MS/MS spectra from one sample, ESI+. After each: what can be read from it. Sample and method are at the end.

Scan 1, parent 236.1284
strong (>30%): 236.1274 [C13H18NO3+ (precursor)]
medium (5-30%): 218.1173 [C13H16NO2+]
weak (<5%): 83.0490 [C5H7O+] 86.0966 [C5H12N+] 95.0492 [C6H7O+] 97.0646 [C6H9O+] 101.0595 [C5H9O2+] 109.0646 [C7H9O+] 111.0436 [C6H7O2+] 146.0960 [C10H12N+] 148.0751 [C9H10NO+] 155.0698 [C8H11O3+] 162.0909 [C10H12NO+] 165.0903 [C10H13O2+] 174.0907 [C11H12NO+] 174.1272 [C12H16N+] 176.0694 176.1069 [C11H14NO+] 178.0858 [C10H12NO2+] 183.0656 183.1015 [C10H15O3+] 190.0845 190.1219 [C12H16NO+] 192.1013 [C11H14NO2+] 200.1082 201.0757 208.0585 218.0807
Result: Composition C13H18NO3+; not identified further. Observed at 60 s.

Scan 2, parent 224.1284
strong (>30%): 93.0700 [C7H9+] 165.0547 [C9H9O3+] 224.1283 [C12H18NO3+ (precursor)]
medium (5-30%): 79.0545 [C6H7+] 121.0648 [C8H9O+]
weak (<5%): 91.0543 [C7H7+] 95.0493 119.0491 [C8H7O+]
Result: Composition C12H18NO3+; not identified further. Observed at 51 s.
Ranked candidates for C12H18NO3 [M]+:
0.10 tyrosine betaine, C[N+](C)(C)C(Cc1ccc(O)cc1)C(=O)O
0.05 C[N+](C)(C)CC(OC(=O)O)c1ccccc1 (in silico)
0.85 not listed

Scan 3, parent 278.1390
strong (>30%): 278.1398 [C15H20NO4+ (precursor)]
weak (<5%): 86.0966 [C5H12N+] 95.0491 [C6H7O+] 99.0439 [C5H7O2+] 109.0648 [C7H9O+] 110.0600 [C6H8NO+] 138.0546 [C7H8NO2+] 144.0810 [C10H10N+] 146.0954 190.0857 [C11H12NO2+] 192.1026 [C11H14NO2+] 193.0170 214.0863 [C13H12NO2+] 214.1228 [C14H16NO+] 216.1385 [C14H18NO+] 218.1185 [C13H16NO2+] 232.0970 [C13H14NO3+] 232.1340 [C14H18NO2+] 233.0920 233.1304 234.1612 242.1177 [C15H16NO2+] 250.1077 [C13H16NO4+] 260.0662 260.0934 260.1280 [C15H18NO3+] 261.0944 261.1259
Result: Composition C15H20NO4+; not identified further. Observed at 61 s.

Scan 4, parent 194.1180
strong (>30%): 135.0441 [C8H7O2+] 194.1170 [C11H16NO2+ (precursor)]
medium (5-30%): 88.0217 176.1066 [C11H14NO+]
weak (<5%): 85.0283 99.0439 107.0492 [C7H7O+] 108.9609 127.0383 130.0167 134.0961 136.0752 [C8H10NO+] 136.0840 148.1115 162.0913 [C10H12NO+] 176.0704
Result: C11H16NO2+; most likely C11H15NO2 as [M+H]+. No structure assigned. Observed at 41 s.
Ranked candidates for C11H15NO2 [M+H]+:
0.14 2-phenyl-2-(propylamino)acetic acid, CCCNC(C(=O)O)c1ccccc1
0.86 not listed

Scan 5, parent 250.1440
strong (>30%): 250.1442 [C14H20NO3+ (precursor)]
medium (5-30%): 232.1336 [C14H18NO2+]
weak (<5%): 95.0493 [C6H7O+] 99.0441 [C5H7O2+] 109.0649 [C7H9O+] 120.0817 [C8H10N+] 123.0768 128.9511 151.0749 [C9H11O2+] 158.0956 [C11H12N+] 162.0911 [C10H12NO+] 164.9207 176.1074 [C11H14NO+] 188.1068 [C12H14NO+] 188.1435 [C13H18N+] 190.0857 [C11H12NO2+] 190.1233 [C12H16NO+] 192.1017 [C11H14NO2+] 196.9482 197.0802 204.1016 [C12H14NO2+] 204.1380 [C13H18NO+] 206.1182 [C12H16NO2+] 214.0860 214.1237 [C14H16NO+] 215.0913 232.0975 232.9161
Result: Composition C14H20NO3+; not identified further. Observed at 45 s.

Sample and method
Source given for the study: environmental samples
Mass spectrometer: Q Exactive
Preparation in this study: DOM solid-phase extracted on PPL cartridges, eluted with methanol; LC-MS on Q Exactive.
This injection: setting: water depth 900 m; extract: PPL solid-phase extraction, methanol; material: seawater dissolved organic matter (PPL extract)
Title: DOM - Patagonia Fjord
